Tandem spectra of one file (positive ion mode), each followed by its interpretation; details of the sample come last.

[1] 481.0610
INTENSE	81.0340 [C5H5O+], 109.0286 [C6H5O2+], 337.0183 [C14H9O10+ loss of C6H8O4], 481.0612 [C20H17O14+ (precursor)]
MODERATE	69.0342 [C4H5O+], 127.0391, 219.0296 [C11H7O5+], 235.0235 [C11H7O6+], 245.0080, 463.0520 [C20H15O13+ loss of H2O]
Annotation?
Composition C20H17O14+; not identified further. Likely class: Tannins. tR 3.7 min.

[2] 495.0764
INTENSE	81.0340 [C5H5O+], 109.0286 [C6H5O2+], 495.0762 [C21H19O14+ (precursor)]
MODERATE	127.0389, 235.0233 [C11H7O6+], 263.0182 [C12H7O7+], 273.0035, 291.0132 [C13H7O8+], 333.0242 [C15H9O9+ loss of C6H10O5], 351.0339 [C15H11O10+ loss of C6H8O4]
What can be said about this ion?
Composition C21H19O14+; not identified further. tR 4.0 min.

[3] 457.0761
INTENSE	153.0182 [C7H5O4+], 287.0546 [C15H11O6+ loss of C7H6O5]
MODERATE	127.0389, 179.0336 [C9H7O4+], 245.0448 [C13H9O5+], 303.0496 [C15H11O7+ loss of C7H6O4], 305.0643, 331.0441 [C16H11O8+ loss of C6H6O3]
FAINT	203.0346, 219.0650
Which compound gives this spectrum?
C22H17O11+; most likely C22H16O11 as [M+H]+. No structure assigned. tR 2.0 min.

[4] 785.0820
INTENSE	277.0339 [C13H9O7+], 303.0131
MODERATE	81.0340 [C5H5O+], 109.0286 [C6H5O2+], 127.0393, 221.0078, 259.0234 [C13H7O6+], 275.0186 [C13H7O7+], 321.0239 [C14H9O9+], 339.0346 [C14H11O10+]
Best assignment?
Composition C34H25O22+; not identified further. Likely class: Tannins. tR 3.9 min.

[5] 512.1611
INTENSE	85.0289 [C4H5O2+], 127.0389, 145.0494 [C6H9O4+], 153.0181 [C7H5O4+], 171.0286 [C7H7O5+]
MODERATE	97.0288 [C5H5O2+], 163.0596, 297.0599, 315.0708 [C13H15O9+ loss of C6H15NO6]
FAINT	109.0285 [C6H5O2+]
What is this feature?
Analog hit: Fructofuranosyl 6-O-(4-hydroxybenzoyl)-alpha-D-glucopyranoside | O=C(OCC1OC(OC2(CO)OC(CO)C(O)C2O)C(O)C(O)C1O)c1ccc(O)cc1 | [M+NH4]+ | delta +31.9898 | +O2. So [M+NH4]+ of C19H26O15. The formula is firmer than the structure. tR 2.2 min.

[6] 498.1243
INTENSE	139.0388 [C7H7O3+], 313.0550 [C13H13O9+ loss of C8H11NO4]
MODERATE	233.0443 [C12H9O5+], 267.0499 [C12H11O7+], 277.0337 [C13H9O7+], 295.0443 [C13H11O8+], 297.0604 [C13H13O8+], 427.0662 [C21H15O10+ loss of H9NO3], 445.0752 [C21H17O11+ loss of 2 H2O + NH3], 463.0871 [C21H19O12+ loss of H2O + NH3]
Which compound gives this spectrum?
C21H24NO13+; most likely C21H20O13 as [M+NH4]+. No structure assigned. Likely class: Flavonoids. tR 2.4 min.
Structure candidates for C21H20O13 [M+NH4]+, most likely first: O=C1OC(C(O)CO)C2(O)Oc3cc(O)c4c(c3C12O)OC(c1cc(O)c(O)c(O)c1)C(O)C4 49% | O=C1OC(C(O)COc2c(O)cc(O)c3c2OC(c2cc(O)c(O)c(O)c2)C(O)C3)C(O)=C1O 9% | something else 42%

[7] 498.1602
INTENSE	153.0181 [C7H5O4+], 171.0285 [C7H7O5+], 297.0602 [C13H13O8+]
MODERATE	127.0388, 315.0706 [C13H15O9+ loss of C9H13NO3]
FAINT	81.0340, 97.0286 [C5H5O2+], 99.0447, 109.0288, 145.0492
Identity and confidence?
C22H28NO12+; most likely C22H24O12 as [M+NH4]+. No structure assigned. tR 4.1 min.

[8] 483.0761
INTENSE	81.0340 [C5H5O+], 109.0286 [C6H5O2+], 127.0390, 221.0080, 249.0391 [C12H9O6+], 275.0187 [C13H7O7+], 277.0344 [C13H9O7+], 321.0236 [C14H9O9+ loss of C6H10O5], 339.0344 [C14H11O10+ loss of C6H8O4], 483.0761 [C20H19O14+ (precursor)]
What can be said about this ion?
Composition C20H19O14+; not identified further. tR 3.8 min.

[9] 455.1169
INTENSE	153.0181 [C7H5O4+], 455.1130 [C20H23O12+ (precursor)]
MODERATE	127.0390, 171.0289 [C7H7O5+], 231.0651 [C13H11O4+], 247.0229 [C12H7O6+], 275.0183 [C13H7O7+ loss of C7H16O5], 293.0288 [C13H9O8+ loss of C7H14O4], 297.0607 [C13H13O8+ loss of C7H10O4]
FAINT	355.0648 [C15H15O10+ loss of C5H8O2]
Which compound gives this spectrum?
C20H23O12+; most likely C20H22O12 as [M+H]+. No structure assigned. Likely class: Organooxygen compounds. tR 3.7 min.
Structure candidates for C20H22O12 [M+H]+, most likely first: COc1cc(O)cc(OC2OC(COC(=O)c3cc(O)c(O)c(O)c3)C(O)C(O)C2O)c1 44% | COc1cc(OC2OC(COC(=O)c3cc(O)c(O)c(O)c3)C(O)C(O)C2O)ccc1O 4% | something else 52%

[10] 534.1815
INTENSE	220.1177 [C9H18NO5+]
MODERATE	90.0554 [C3H8NO2+], 153.0181 [C7H5O4+], 184.0968 [C9H14NO3+], 202.1071 [C9H16NO4+]
FAINT	116.0343, 171.0287, 297.0604, 315.0707
What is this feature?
Composition C22H32NO14+; not identified further. tR 3.7 min.

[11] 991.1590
INTENSE	185.0419 [C6H10NaO5+], 345.0214 [C14H10NaO9+], 507.0742 [C20H20NaO14+]
FAINT	98.0278, 254.2816, 268.1476, 313.8954, 371.3450, 746.9871
What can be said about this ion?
Composition C40H40NaO28+; not identified further. Likely class: Tannins. tR 3.1 min.

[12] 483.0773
INTENSE	81.0340 [C5H5O+], 109.0285 [C6H5O2+], 153.0179 [C7H5O4+], 275.0183 [C13H7O7+], 277.0338 [C13H9O7+], 303.0125, 339.0341 [C14H11O10+ loss of C6H8O4], 483.0769 [C20H19O14+ (precursor)]
MODERATE	127.0392, 221.0082
Annotation?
Composition C20H19O14+; not identified further. tR 3.4 min.

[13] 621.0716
INTENSE	221.0079
MODERATE	81.0340 [C5H5O+], 109.0285 [C6H5O2+], 127.0391, 193.0128 [C9H5O5+], 239.0182 [C10H7O7+], 431.0219, 459.0187 [C20H11O13+ loss of C6H10O5], 603.0615 [C26H19O17+ loss of H2O], 621.0721 [C26H21O18+ (precursor)]
What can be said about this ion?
Ion formula probably C26H21O18+. tR 3.5 min.

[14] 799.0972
INTENSE	235.0235 [C11H7O6+], 277.0339 [C13H9O7+], 303.0132
MODERATE	81.0340 [C5H5O+], 109.0286 [C6H5O2+], 253.0339 [C11H9O7+], 275.0175, 278.0371, 307.0444 [C14H11O8+], 335.0396 [C15H11O9+]
What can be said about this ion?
Composition C35H27O22+; not identified further. Likely class: Tannins. tR 4.3 min.

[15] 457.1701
INTENSE	153.0181 [C7H5O4+]
MODERATE	107.0858 [C8H11+], 125.0962 [C8H13O+], 127.0391, 171.0283 [C7H7O5+], 287.0540, 297.0603 [C13H13O8+ loss of C8H16O3], 303.0496
FAINT	143.1066 [C8H15O2+], 315.0713 [C13H15O9+ loss of C8H14O2]
Identity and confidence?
Composition C21H29O11+; not identified further. tR 3.9 min.

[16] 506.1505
INTENSE	97.0287 [C5H5O2+], 127.0389, 139.0388 [C7H7O3+], 157.0493 [C7H9O4+], 301.0911 [C13H17O8+], 319.1018 [C13H19O9+ loss of C7H9NO5]
MODERATE	83.0497 [C5H7O+], 145.0493 [C6H9O4+], 255.0853 [C12H15O6+], 283.0805 [C13H15O7+]
Identity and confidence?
Composition C20H28NO14+; not identified further. tR 2.4 min.

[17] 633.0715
INTENSE	153.0181 [C7H5O4+]
MODERATE	69.0341 [C4H5O+], 81.0340 [C5H5O+], 109.0285 [C6H5O2+], 127.0391, 297.0594 [C13H13O8+], 319.0074, 337.0171, 445.0394 [C20H13O12+ loss of C7H8O6], 463.0518 [C20H15O13+ loss of C7H6O5]
Best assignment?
Composition C27H21O18+; not identified further. Likely class: Tannins. tR 4.1 min.

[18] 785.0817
INTENSE	277.0340 [C13H9O7+], 303.0132, 339.0340 [C14H11O10+]
MODERATE	81.0340 [C5H5O+], 109.0286 [C6H5O2+], 221.0080, 249.0393 [C12H9O6+], 275.0181 [C13H7O7+], 293.0293 [C13H9O8+], 321.0236 [C14H9O9+]
What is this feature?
Composition C34H25O22+; not identified further. Likely class: Tannins. tR 4.2 min.

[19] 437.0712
INTENSE	97.0287 [C5H5O2+], 219.0289 [C11H7O5+], 247.0228 [C12H7O6+ loss of C7H10O6], 275.0189 [C13H7O7+ loss of C6H10O5], 293.0292 [C13H9O8+ loss of C6H8O4]
MODERATE	69.0342 [C4H5O+], 85.0289 [C4H5O2+], 109.0285 [C6H5O2+], 145.0493 [C6H9O4+], 227.8421
Best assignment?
Ion formula probably C19H17O12+. tR 4.0 min.

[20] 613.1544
INTENSE	139.0388 [C7H7O3+], 289.0703 [C15H13O6+]
MODERATE	151.0387 [C8H7O3+], 181.0497 [C9H9O4+], 301.0697 [C16H13O6+], 307.0799, 427.1016 [C22H19O9+ loss of C8H10O5]
FAINT	163.0388, 337.2317, 337.2723
Identity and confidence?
Composition C30H29O14+; not identified further. Likely class: Flavonoids. tR 3.1 min.
Structure candidates for C15H14O7 [2M+H]+, most likely first: Epigallocatechin, Oc1cc(O)c2c(c1)OC(c1cc(O)c(O)c(O)c1)C(O)C2 30% | something else 70%

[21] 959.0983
INTENSE	221.0078, 277.0338 [C13H9O7+], 303.0132
MODERATE	81.0340 [C5H5O+], 109.0285 [C6H5O2+], 127.0390, 193.0129 [C9H5O5+], 477.0301 [C20H13O14+], 621.0728 [C26H21O18+], 685.0655 [C30H21O19+]
What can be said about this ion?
Composition C40H31O28+; not identified further. Likely class: Tannins. tR 4.0 min.

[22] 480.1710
INTENSE	153.0181 [C7H5O4+], 297.0601, 315.0709 [C13H15O9+ loss of C6H15NO4]
MODERATE	171.0286 [C7H7O5+]
FAINT	85.0288, 97.0289, 109.0281 [C6H5O2+], 127.0392, 310.0606 [C6H16NO13+ loss of C13H14], 439.1216
Identity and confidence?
C19H30NO13+; most likely C19H26O13 as [M+NH4]+. No structure assigned. tR 3.6 min.

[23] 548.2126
INTENSE	70.0658 [C4H8N+], 177.0544 [C10H9O3+], 548.2123 [C27H34NO11+ (precursor)]
MODERATE	234.1124 [C13H16NO3+], 345.0236 [C16H9O9+], 345.0968 [C18H17O7+], 491.1553 [C24H27O11+ loss of C3H7N], 507.0710
FAINT	85.0292 [C4H5O2+], 508.7225
Which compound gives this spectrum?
C27H34NO11+; most likely C27H33NO11 as [M+H]+. No structure assigned. Likely class: Flavonoids. tR 3.2 min.

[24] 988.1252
INTENSE	277.0339 [C13H9O7+], 303.0131, 801.0766 [C34H25O23+ loss of C7H9NO5]
MODERATE	81.0340 [C5H5O+], 109.0286 [C6H5O2+], 127.0390, 291.0130 [C13H7O8+], 337.0182 [C14H9O10+]
FAINT	319.0084, 321.0242
Annotation?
C41H34NO28+; most likely C41H30O28 as [M+NH4]+. No structure assigned. Likely class: Tannins. tR 4.1 min.
Structure candidates for C41H30O28 [M+NH4]+, most likely first: O=C(O)CC1C(=O)OC2C3COC(=O)c4cc(O)c(O)c(O)c4-c4c(cc(O)c(O)c4O)C(=O)OC2C(OC(=O)c2cc(O)c(O)c4c2C1C(O)(C(=O)O)O4)C(OC(=O)c1cc(O)c(O)c(O)c1)O3 16% | O=C1CC2(O)OC(=O)C(OC1=O)C2c1c(C(=O)OC2C(OC(=O)c3cc(O)c(O)c(O)c3)OC3COC(=O)c4cc(O)c(O)c(O)c4-c4c(cc(O)c(O)c4O)C(=O)OC2C3O)cc(O)c(O)c1O 7% | O=C(O)C=C(C(=O)OC1C2COC(=O)c3cc(O)c(O)c(O)c3-c3c(cc(O)c(O)c3O)C(=O)OC1C(O)C(OC(=O)c1cc(O)c(O)c(O)c1)O2)C1c2c(cc(O)c(O)c2O)C(=O)OC1C(=O)O 5% | O=C(O)CC1(O)C(=O)OC2C3COC(=O)c4cc(O)c(O)c(O)c4-c4c(cc(O)c(O)c4O)C(=O)OC2C(OC(=O)c2cc(O)c(O)c4c2C1C(O)C(=O)O4)C(OC(=O)c1cc(O)c(O)c(O)c1)O3 4% | O=C(O)CC12Oc3c(O)c(O)cc(C(=O)OC4C5COC(=O)c6cc(O)c(O)c(O)c6-c6c(cc(O)c(O)c6O)C(=O)OC4C(O)C(OC(=O)c4cc(O)c(O)c(O)c4)O5)c3C1C(C(=O)O)OC2=O 3% | something else 65%

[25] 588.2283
INTENSE	153.0181 [C7H5O4+], 257.1379 [C13H21O5+], 315.0710 [C13H15O9+]
MODERATE	137.0595 [C8H9O2+], 171.0288 [C7H7O5+], 183.1012 [C10H15O3+], 227.0547 [C10H11O6+], 268.7351, 297.0601 [C13H13O8+], 348.0632
Identity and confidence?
C26H38NO14+; most likely C26H34O14 as [M+NH4]+. No structure assigned. tR 4.1 min.
Structure candidates for C26H34O14 [M+NH4]+, most likely first: COc1cc(CCCO)ccc1OC(CO)COC1OC(COC(=O)c2cc(O)c(O)c(O)c2)C(O)C(O)C1O (in silico) 15% | something else 85%

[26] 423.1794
INTENSE	149.0742 [C5H13N2OS+], 293.1161 [C11H21N2O5S+ loss of C6H10O3], 405.1683 [C17H29N2O7S+ loss of H2O]
MODERATE	131.0638 [C5H11N2S+], 180.0652 [C9H10NO3+], 198.0760 [C9H12NO4+], 231.1159 [C10H19N2O2S+ loss of C7H12O6]
FAINT	175.0537, 261.1262 [C11H21N2O3S+ loss of C6H10O5], 275.1053 [C11H19N2O4S+ loss of C6H12O4]
What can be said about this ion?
C17H31N2O8S+; most likely C17H30N2O8S as [M+H]+. No structure assigned. tR 3.8 min.
Structure candidates for C17H30N2O8S [M+H]+, most likely first: CC(C)(CO)C(O)C(=O)NCCC(=O)NCCSC(=O)CC(O)CCC(=O)O 11% | CC(O)(CC(=O)O)CC(=O)SCCNC(=O)CCNC(=O)C(O)C(C)(C)CO (in silico) 5% | something else 84%

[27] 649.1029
INTENSE	153.0181 [C7H5O4+], 235.0232 [C11H7O6+], 253.0338 [C11H9O7+], 307.0446 [C14H11O8+], 335.0392 [C15H11O9+]
MODERATE	81.0339 [C5H5O+], 109.0286 [C6H5O2+], 127.0391, 297.0600 [C13H13O8+], 631.0934 [C28H23O17+ loss of H2O]
What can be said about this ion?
Composition C28H25O18+; not identified further. tR 4.3 min.

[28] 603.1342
INTENSE	153.0181 [C7H5O4+]
MODERATE	139.0386 [C7H7O3+], 171.0286 [C7H7O5+], 289.0706 [C15H13O6+], 297.0597 [C13H13O8+], 315.0703 [C13H15O9+]
FAINT	97.0290 [C5H5O2+], 109.0282, 127.0390, 163.0389
What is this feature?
C28H27O15+; most likely C28H26O15 as [M+H]+. No structure assigned. tR 3.3 min.

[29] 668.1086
INTENSE	337.0190 [C14H9O10+], 481.0611 [C20H17O14+ loss of C7H9NO5]
MODERATE	81.0340 [C5H5O+], 109.0286 [C6H5O2+], 127.0391, 291.0133 [C13H7O8+], 463.0515 [C20H15O13+]
FAINT	153.0182 [C7H5O4+], 235.0236 [C11H7O6+], 263.0178 [C12H7O7+]
What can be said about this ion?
Composition C27H26NO19+; not identified further. Likely class: Tannins. tR 3.7 min.

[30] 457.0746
INTENSE	153.0182 [C7H5O4+], 287.0546 [C15H11O6+ loss of C7H6O5]
MODERATE	127.0392, 143.0335 [C6H7O4+], 179.0338 [C9H7O4+], 245.0441 [C13H9O5+], 295.0804, 303.0499 [C15H11O7+ loss of C7H6O4], 305.0660 [C15H13O7+ loss of C7H4O4], 331.0464
Identity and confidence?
C22H17O11+; most likely C22H16O11 as [M+H]+. No structure assigned. tR 3.3 min.

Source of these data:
Sample origin: Boswellia sacra
MS platform: Orbitrap Fusion
This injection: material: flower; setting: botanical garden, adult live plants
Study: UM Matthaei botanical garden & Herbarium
